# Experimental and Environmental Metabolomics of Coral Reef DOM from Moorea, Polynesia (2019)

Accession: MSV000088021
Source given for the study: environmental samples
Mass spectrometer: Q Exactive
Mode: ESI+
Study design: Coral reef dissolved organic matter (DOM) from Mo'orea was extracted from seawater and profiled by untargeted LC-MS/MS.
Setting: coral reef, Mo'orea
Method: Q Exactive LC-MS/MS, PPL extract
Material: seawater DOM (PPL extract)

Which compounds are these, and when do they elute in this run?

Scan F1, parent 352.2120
mass=86.097, height=0.388
mass=201.164, height=0.543 [C15H21+ (loss of C4H9NO5)]
mass=229.159, height=1.000 [C16H21O+ (loss of C3H9NO4)]
mass=257.154, height=0.283 [C17H21O2+ (loss of C2H9NO3)]
mass=271.170, height=0.356 [C18H23O2+ (loss of CH7NO3)]
mass=275.165, height=0.288 [C17H23O3+ (loss of C2H7NO2)]
mass=289.180, height=0.493 [C18H25O3+ (loss of CH5NO2)]
mass=299.165, height=0.326 [C19H23O3+ (loss of 2 H2O + NH3)]
mass=299.201, height=0.533
mass=303.160, height=0.307 [C18H23O4+ (loss of CH7NO)]
mass=317.175, height=0.941 [C19H25O4+ (loss of H2O + NH3)]
mass=317.212, height=0.653
mass=335.186, height=0.995 [C19H27O5+ (loss of NH3)]
mass=352.214, height=0.469 [C19H30NO5+ precursor]
Scan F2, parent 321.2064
mass=95.086, height=0.445 [C7H11+]
mass=107.086, height=0.430 [C8H11+]
mass=119.086, height=0.494 [C9H11+]
mass=133.101, height=0.401 [C10H13+ (loss of C9H16O4)]
mass=147.117, height=0.391 [C11H15+ (loss of C8H14O4)]
mass=187.112, height=0.387 [C13H15O+ (loss of C6H14O3)]
mass=201.128, height=0.398 [C14H17O+ (loss of C5H12O3)]
mass=219.138, height=0.755 [C14H19O2+ (loss of C5H10O2)]
mass=257.190, height=0.822 [C18H25O+ (loss of CH2O2 + H2O)]
mass=259.206, height=0.513 [C18H27O+ (loss of CH2O3)]
mass=275.201, height=1.000 [C18H27O2+ (loss of CH2O2)]
mass=303.160, height=0.435
mass=303.196, height=0.698 [C19H27O3+ (loss of H2O)]
mass=321.206, height=0.664 [C19H29O4+ precursor]
Scan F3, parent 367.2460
mass=81.070, height=0.068 [C6H9+]
mass=93.070, height=0.055 [C7H9+]
mass=95.086, height=0.076 [C7H11+]
mass=107.086, height=0.074 [C8H11+]
mass=109.065, height=0.070 [C7H9O+]
mass=109.101, height=0.064 [C8H13+]
mass=119.086, height=0.076 [C9H11+]
mass=121.101, height=0.079 [C9H13+]
mass=123.081, height=0.063 [C8H11O+]
mass=133.101, height=0.060 [C10H13+]
mass=147.117, height=0.051 [C11H15+]
mass=159.117, height=0.053 [C12H15+]
mass=293.248, height=0.069 [C19H33O2+ (loss of H3NaO3)]
mass=367.246, height=1.000 [C19H36NaO5+ precursor]
Scan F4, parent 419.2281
mass=81.070, height=0.026
mass=95.086, height=0.033
mass=107.086, height=0.023
mass=109.101, height=0.026
mass=111.008, height=0.037
mass=115.076, height=0.315 [C6H11O2+]
mass=129.018, height=1.000 [C5H5O4+]
mass=139.003, height=0.071
mass=157.013, height=0.162 [C6H5O5+]
mass=185.081, height=0.423 [C9H13O4+]
mass=191.180, height=0.027
mass=217.035, height=0.035
mass=384.218, height=0.055
mass=402.228, height=0.128
Scan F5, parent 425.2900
mass=81.070, height=0.136 [C6H9+]
mass=83.049, height=0.098 [C5H7O+]
mass=93.070, height=0.124 [C7H9+]
mass=95.049, height=0.331 [C6H7O+]
mass=95.086, height=0.090 [C7H11+]
mass=107.086, height=0.084 [C8H11+]
mass=109.065, height=0.095 [C7H9O+]
mass=109.101, height=1.000 [C8H13+]
mass=121.101, height=0.087 [C9H13+]
mass=123.117, height=0.101 [C9H15+]
mass=151.112, height=0.090 [C10H15O+]
mass=155.070, height=0.302 [C8H11O3+]
mass=159.117, height=0.114 [C12H15+]
mass=193.159, height=0.136 [C13H21O+]

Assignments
F1 (352.2120): The ion is C19H30NO5+. Retention 8.8 min.
F2 (321.2064): The ion is C19H29O4+. Retention 9.3 min.
F3 (367.2460): The ion is C19H36NaO5+. Another ion of the same compound would help confirm this. Retention 9.7 min.
F4 (419.2281): Likely formula C20H34O9 ([M+H]+, ion C20H35O9+). Likely class: Carboxylic acids and derivatives. Retention 10.0 min.
Structure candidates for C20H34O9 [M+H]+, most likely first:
- CCCCOC(=O)COC(=O)CC(O)(CC(=O)OCCCC)C(=O)OCCCC (9%)
- CCCCOC(=O)COC(=O)C(O)(CC(=O)OCCCC)CC(=O)OCCCC (7%)
- not listed (84%)
F5 (425.2900): The ion is C24H41O6+. Retention 9.7 min.
